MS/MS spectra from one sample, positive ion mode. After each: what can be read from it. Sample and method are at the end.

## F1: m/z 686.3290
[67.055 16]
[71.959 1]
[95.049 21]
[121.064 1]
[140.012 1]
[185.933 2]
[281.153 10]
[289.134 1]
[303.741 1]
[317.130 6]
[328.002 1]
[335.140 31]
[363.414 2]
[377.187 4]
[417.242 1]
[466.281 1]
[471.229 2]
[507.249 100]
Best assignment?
Unassigned. Retention 9.6 min.

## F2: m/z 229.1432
[55.018 1] <C3H3O+>
[67.055 2] <C5H7+>
[69.070 1] <C5H9+>
[79.055 1] <C6H7+>
[81.070 7] <C6H9+>
[83.049 1] <C5H7O+>
[83.086 2] <C6H11+>
[91.054 2] <C7H7+>
[93.070 1] <C7H9+>
[95.049 1] <C6H7O+>
[95.086 1] <C7H11+>
[97.065 1] <C6H9O+>
[99.081 1] <C6H11O+>
[105.070 4] <C8H9+>
[107.086 2] <C8H11+>
[109.065 1] <C7H9O+>
[119.085 3] <C9H11+>
[121.101 4] <C9H13+>
[123.117 8] <C9H15+>
[127.075 1] <C7H11O2+>
[133.101 2] <C10H13+ (loss of C2H8O4)>
[137.132 1] <C10H17+ (loss of C2H4O4)>
[147.117 41] <C11H15+ (loss of CH6O4)>
[157.101 5] <C12H13+ (loss of H8O4)>
[165.127 31] <C11H17O+ (loss of CH2O2 + H2O)>
[175.111 10] <C12H15O+ (loss of 3 H2O)>
[183.138 2] <C11H19O2+ (loss of CH2O2)>
[193.122 7] <C12H17O2+ (loss of 2 H2O)>
[211.132 3]
[229.143 100] <C12H21O4+ (precursor)>
Annotation?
Tentative: FA 12:2;O2 (C12H20O4, [M+H]+). Retention 9.7 min.

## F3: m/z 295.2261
[67.055 13] <C5H7+>
[69.070 14] <C5H9+>
[71.050 7] <C4H7O+>
[79.055 5] <C6H7+>
[81.070 23] <C6H9+>
[83.086 5] <C6H11+>
[85.065 9] <C5H9O+>
[91.054 3]
[93.070 13] <C7H9+>
[95.086 19] <C7H11+>
[97.065 6] <C6H9O+>
[97.101 5] <C7H13+>
[99.081 11] <C6H11O+>
[107.086 14] <C8H11+>
[109.101 11] <C8H13+>
[119.086 5] <C9H11+>
[121.101 43] <C9H13+>
[123.117 3]
[125.096 10] <C8H13O+>
[131.085 3]
[133.101 7] <C10H13+>
[135.117 31] <C10H15+>
[139.111 8] <C9H15O+>
[145.101 4] <C11H13+>
[147.116 8] <C11H15+>
[149.132 11] <C11H17+>
[159.116 4] <C12H15+>
[161.132 5] <C12H17+>
[171.116 5]
[181.122 4]
[195.138 5] <C12H19O2+>
[203.127 8]
[241.194 7] <C18H25+ (loss of 3 H2O)>
[259.205 23] <C18H27O+ (loss of 2 H2O)>
[277.215 94] <C18H29O2+ (loss of H2O)>
[295.226 100] <C18H31O3+ (precursor)>
Annotation?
Ion formula C18H31O3+; adduct and structure open. Retention 9.8 min.

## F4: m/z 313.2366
[67.055 14] <C5H7+>
[69.070 8] <C5H9+>
[71.050 9]
[79.054 6] <C6H7+>
[81.070 20] <C6H9+>
[83.086 5] <C6H11+>
[85.065 9] <C5H9O+>
[93.070 16] <C7H9+>
[95.086 18] <C7H11+>
[97.065 4] <C6H9O+>
[97.101 8] <C7H13+>
[99.081 3] <C6H11O+>
[105.070 4] <C8H9+>
[107.086 15] <C8H11+>
[109.101 14] <C8H13+>
[111.080 5] <C7H11O+>
[119.085 5] <C9H11+>
[121.101 44] <C9H13+>
[123.116 4] <C9H15+>
[125.096 10] <C8H13O+>
[131.085 4] <C10H11+>
[133.101 7] <C10H13+>
[135.117 35] <C10H15+>
[139.111 10] <C9H15O+>
[147.117 6] <C11H15+>
[149.132 11] <C11H17+>
[171.116 4] <C13H15+>
[181.122 6]
[189.112 7]
[195.138 4] <C12H19O2+>
[203.127 9]
[241.195 6] <C18H25+ (loss of H8O4)>
[259.205 30] <C18H27O+ (loss of 3 H2O)>
[277.216 100] <C18H29O2+ (loss of 2 H2O)>
[295.226 75] <C18H31O3+ (loss of H2O)>
[313.236 60] <C18H33O4+ (precursor)>
Which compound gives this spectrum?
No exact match. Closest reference: FA 18:2;O3 ([M+H-H2O]+ 311.2217), shifted by +2.0157 (+H2). That gives C18H33O4+. Suggests two more hydrogens (a reduced form). The link is tentative. Retention 9.8 min.

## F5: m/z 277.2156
[67.055 6] <C5H7+>
[69.070 1] <C5H9+>
[79.055 3] <C6H7+>
[81.070 8] <C6H9+>
[83.086 2] <C6H11+>
[93.070 8] <C7H9+>
[95.086 7] <C7H11+>
[97.065 1]
[97.101 1] <C7H13+>
[107.086 7] <C8H11+>
[109.101 4] <C8H13+>
[119.085 2] <C9H11+>
[121.101 28] <C9H13+>
[123.117 2] <C9H15+>
[131.085 2] <C10H11+>
[133.101 3] <C10H13+>
[135.117 25] <C10H15+>
[145.101 2] <C11H13+>
[147.116 2] <C11H15+>
[149.132 7] <C11H17+>
[159.116 2] <C12H15+>
[161.132 1] <C12H17+>
[163.112 2] <C11H15O+>
[163.148 1] <C12H19+>
[171.116 1]
[173.132 1] <C13H17+>
[175.148 1] <C13H19+>
[177.127 2] <C12H17O+>
[181.122 3] <C11H17O2+ (loss of C7H12)>
[185.132 1]
[195.138 4] <C12H19O2+ (loss of C6H10)>
[209.154 1] <C13H21O2+ (loss of C5H8)>
[221.153 2] <C14H21O2+ (loss of C4H8)>
[241.194 3] <C18H25+ (loss of 2 H2O)>
[259.205 9] <C18H27O+ (loss of H2O)>
[277.216 100] <C18H29O2+ (precursor)>
What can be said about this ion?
Ion formula C18H29O2+; adduct and structure open. Class: Fatty Acyls. Retention 9.8 min.

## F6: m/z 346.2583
[67.055 4]
[69.070 5]
[79.055 3]
[81.070 6]
[83.086 2]
[93.070 4]
[95.086 5]
[97.065 3]
[97.101 4]
[107.086 14] <C8H11+>
[109.101 11] <C8H13+>
[119.086 3] <C9H11+>
[121.101 4] <C9H13+>
[125.096 10] <C8H13O+>
[131.085 2] <C10H11+>
[133.101 6] <C10H13+>
[137.096 2] <C9H13O+>
[139.111 2]
[147.116 4] <C11H15+>
[149.096 4] <C10H13O+>
[149.132 3] <C11H17+>
[155.106 34] <C9H15O2+>
[159.116 2] <C12H15+>
[171.101 4] <C9H15O3+>
[173.117 100] <C9H17O3+>
[177.127 2] <C12H17O+>
[189.112 13]
[190.143 4] <C9H20NO3+>
[195.137 13]
[213.147 12] <C12H21O3+>
[229.195 2] <C17H25+>
[257.189 5] <C18H25O+ (loss of H11NO4)>
[275.200 51] <C18H27O2+ (loss of H9NO3)>
[293.210 28] <C18H29O3+ (loss of 2 H2O + NH3)>
[311.221 3] <C18H31O4+ (loss of H2O + NH3)>
[328.249 2]
Identity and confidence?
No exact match. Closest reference: FA 18:1;O3 ([M+NH4]+ 348.2744), shifted by -2.0157 (-H2). Likely C18H32O5, observed as [M+NH4]+. The formula is firmer than the structure. Retention 9.8 min.

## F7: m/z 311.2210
[67.055 26] <C5H7+>
[69.070 8] <C5H9+>
[71.050 7] <C4H7O+>
[79.055 6] <C6H7+>
[81.070 12] <C6H9+>
[83.086 8] <C6H11+>
[91.055 6] <C7H7+>
[93.070 15] <C7H9+>
[95.086 22] <C7H11+>
[97.101 14] <C7H13+>
[105.070 7] <C8H9+>
[107.086 19] <C8H11+>
[109.101 54] <C8H13+>
[111.081 8] <C7H11O+>
[119.085 9] <C9H11+>
[121.101 19] <C9H13+>
[123.117 6] <C9H15+>
[125.096 18] <C8H13O+>
[131.085 5] <C10H11+>
[133.101 12] <C10H13+>
[137.096 12] <C9H13O+>
[139.111 8] <C9H15O+>
[145.101 7] <C11H13+>
[147.116 9] <C11H15+>
[155.106 19] <C9H15O2+>
[159.116 5] <C12H15+>
[173.117 52] <C9H17O3+>
[189.112 17] <C9H17O4+>
[193.158 7] <C13H21O+>
[211.169 5] <C13H23O2+>
[239.179 6] <C18H23+ (loss of H8O4)>
[257.190 13] <C18H25O+ (loss of 3 H2O)>
[275.200 100] <C18H27O2+ (loss of 2 H2O)>
[293.177 5]
[293.210 69] <C18H29O3+ (loss of H2O)>
[311.221 41] <C18H31O4+ (precursor)>
Which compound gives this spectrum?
Ion formula C18H31O4+; adduct and structure open. Retention 9.9 min.

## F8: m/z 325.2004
[67.055 6] <C5H7+>
[67.934 14]
[71.050 21] <C4H7O+>
[79.055 6] <C6H7+>
[81.070 16] <C6H9+>
[83.086 5] <C6H11+>
[95.086 7] <C7H11+>
[97.065 5] <C6H9O+>
[97.101 9] <C7H13+>
[107.085 7] <C8H11+>
[109.101 7] <C8H13+>
[111.044 8] <C6H7O2+>
[119.085 6] <C9H11+>
[121.064 15] <C8H9O+>
[121.101 10] <C9H13+>
[125.096 8] <C8H13O+>
[135.116 6] <C10H15+>
[137.096 8] <C9H13O+>
[147.080 6] <C10H11O+>
[151.075 5] <C9H11O2+>
[163.111 7] <C11H15O+>
[165.091 5] <C10H13O2+>
[181.122 11] <C11H17O2+>
[189.111 7] <C9H17O4+>
[191.106 13] <C12H15O2+>
[203.127 6] <C10H19O4+>
[209.117 5] <C12H17O3+>
[227.127 18] <C12H19O4+ (loss of C6H10O)>
[253.217 6]
[261.184 7] <C17H25O2+ (loss of CH2O2 + H2O)>
[271.168 13] <C18H23O2+ (loss of 3 H2O)>
[289.179 100] <C18H25O3+ (loss of 2 H2O)>
[289.212 5]
[307.154 5]
[307.190 55] <C18H27O4+ (loss of H2O)>
[325.199 60] <C18H29O5+ (precursor)>
What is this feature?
Likely formula C18H28O5 ([M+H]+, ion C18H29O5+). Retention 9.9 min.

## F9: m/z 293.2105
[57.034 4] <C3H5O+>
[67.055 5] <C5H7+>
[71.050 8] <C4H7O+>
[81.070 11] <C6H9+>
[83.086 5] <C6H11+>
[91.054 4] <C7H7+>
[93.070 6] <C7H9+>
[95.086 9] <C7H11+>
[97.065 7] <C6H9O+>
[105.070 8] <C8H9+>
[107.086 7] <C8H11+>
[109.065 5] <C7H9O+>
[109.101 6] <C8H13+>
[111.081 6] <C7H11O+>
[117.070 4] <C9H9+>
[119.086 9] <C9H11+>
[121.101 8] <C9H13+>
[123.080 5] <C8H11O+>
[131.085 7] <C10H11+>
[133.101 11] <C10H13+>
[135.116 4] <C10H15+>
[145.101 6] <C11H13+>
[147.116 9] <C11H15+>
[149.096 5] <C10H13O+>
[159.117 6] <C12H15+>
[171.116 4]
[173.132 7] <C13H17+>
[187.148 6] <C14H19+>
[205.158 14] <C14H21O+ (loss of C4H8O2)>
[219.174 6] <C15H23O+ (loss of C3H6O2)>
[221.153 5] <C14H21O2+ (loss of C4H8O)>
[239.178 5]
[247.206 5] <C17H27O+ (loss of CH2O2)>
[257.189 11] <C18H25O+ (loss of 2 H2O)>
[275.200 100] <C18H27O2+ (loss of H2O)>
[293.210 57] <C18H29O3+ (precursor)>
What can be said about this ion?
Ion formula C18H29O3+; adduct and structure open. Retention 10.0 min.

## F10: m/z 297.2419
[67.055 9] <C5H7+>
[69.070 4] <C5H9+>
[71.050 2]
[81.070 14] <C6H9+>
[83.086 4]
[85.066 2]
[93.070 3]
[95.086 18] <C7H11+>
[97.101 3]
[107.086 4]
[109.101 14] <C8H13+>
[119.086 2]
[121.101 6] <C9H13+>
[123.117 10] <C9H15+>
[125.096 2]
[133.101 2]
[135.117 6] <C10H15+>
[137.132 6] <C10H17+>
[139.112 2]
[145.101 2]
[147.117 4]
[149.132 3]
[151.112 1]
[151.148 2]
[161.132 4]
[163.148 2]
[165.127 2]
[173.133 2]
[179.143 3]
[187.148 2]
[209.154 2]
[223.169 1]
[243.210 7] <C18H27+ (loss of 3 H2O)>
[261.221 22] <C18H29O+ (loss of 2 H2O)>
[279.231 100] <C18H31O2+ (loss of H2O)>
[297.241 45] <C18H33O3+ (precursor)>
Best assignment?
Ion formula C18H33O3+; adduct and structure open. Retention 10.2 min.

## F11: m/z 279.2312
[67.055 10] <C5H7+>
[69.070 4] <C5H9+>
[71.049 2] <C4H7O+>
[79.055 2] <C6H7+>
[81.070 19] <C6H9+>
[83.086 3] <C6H11+>
[85.065 2] <C5H9O+>
[93.070 3] <C7H9+>
[95.086 21] <C7H11+>
[97.101 3] <C7H13+>
[105.070 2] <C8H9+>
[107.086 4] <C8H11+>
[109.101 14] <C8H13+>
[119.085 2] <C9H11+>
[121.101 6] <C9H13+>
[123.117 9] <C9H15+>
[125.096 2] <C8H13O+>
[133.101 3] <C10H13+>
[135.116 6] <C10H15+>
[137.132 5] <C10H17+>
[139.111 1] <C9H15O+>
[147.117 5] <C11H15+>
[149.132 3] <C11H17+>
[151.111 2] <C10H15O+>
[151.148 2] <C11H19+>
[159.116 2]
[161.132 4] <C12H17+>
[163.148 2] <C12H19+>
[165.127 2] <C11H17O+>
[173.132 3]
[175.148 2] <C13H19+>
[187.148 2]
[209.154 1] <C13H21O2+ (loss of C5H10)>
[243.210 8] <C18H27+ (loss of 2 H2O)>
[261.221 21] <C18H29O+ (loss of H2O)>
[279.231 100] <C18H31O2+ (precursor)>
Best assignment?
Ion formula C18H31O2+; adduct and structure open. Retention 10.2 min.

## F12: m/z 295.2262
[67.055 11] <C5H7+>
[69.070 8] <C5H9+>
[71.086 12] <C5H11+>
[79.054 4] <C6H7+>
[81.070 10] <C6H9+>
[83.086 8] <C6H11+>
[93.070 9] <C7H9+>
[95.086 10] <C7H11+>
[97.065 4]
[97.101 10] <C7H13+>
[99.081 17] <C6H11O+>
[105.070 4]
[107.085 9] <C8H11+>
[109.101 10] <C8H13+>
[111.080 9] <C7H11O+>
[113.096 4] <C7H13O+>
[119.085 5] <C9H11+>
[121.101 10] <C9H13+>
[125.096 14] <C8H13O+>
[133.101 8] <C10H13+>
[135.116 9] <C10H15+>
[137.096 6] <C9H13O+>
[139.112 6] <C9H15O+>
[147.116 9] <C11H15+>
[149.132 8] <C11H17+>
[151.111 14] <C10H15O+>
[161.132 10] <C12H17+>
[163.111 6] <C11H15O+>
[165.127 7] <C11H17O+>
[179.143 9] <C12H19O+>
[189.112 11]
[241.195 6] <C18H25+ (loss of 3 H2O)>
[249.220 8] <C17H29O+ (loss of CH2O2)>
[259.204 9] <C18H27O+ (loss of 2 H2O)>
[277.215 100] <C18H29O2+ (loss of H2O)>
[295.226 79] <C18H31O3+ (precursor)>
Identity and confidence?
Ion formula C18H31O3+; adduct and structure open. Retention 10.4 min.

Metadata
Species: Solanum caavurana
Mass spectrometer: Q Exactive Plus
Preparation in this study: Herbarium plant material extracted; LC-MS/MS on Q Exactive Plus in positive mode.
Method: positive mode, Q Exactive Plus
Material: herbarium plant specimen
Study: RFA Herbarium Solanum samples 2018
